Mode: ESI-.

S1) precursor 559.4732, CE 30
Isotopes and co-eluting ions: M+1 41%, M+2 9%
181.124 2 C11H17O2-
195.139 2 C12H19O2-
403.963 1
497.472 10 C35H61O- (CH2O3 lost)
541.462 14 C36H61O3- (H2O lost)
559.472 100 C36H63O4- precursor
Ion C36H63O4-, likely [M-H]- of C36H64O4; structure open. RT 966 s.

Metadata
MS platform: Thermo Scientific Q Exactive Plus
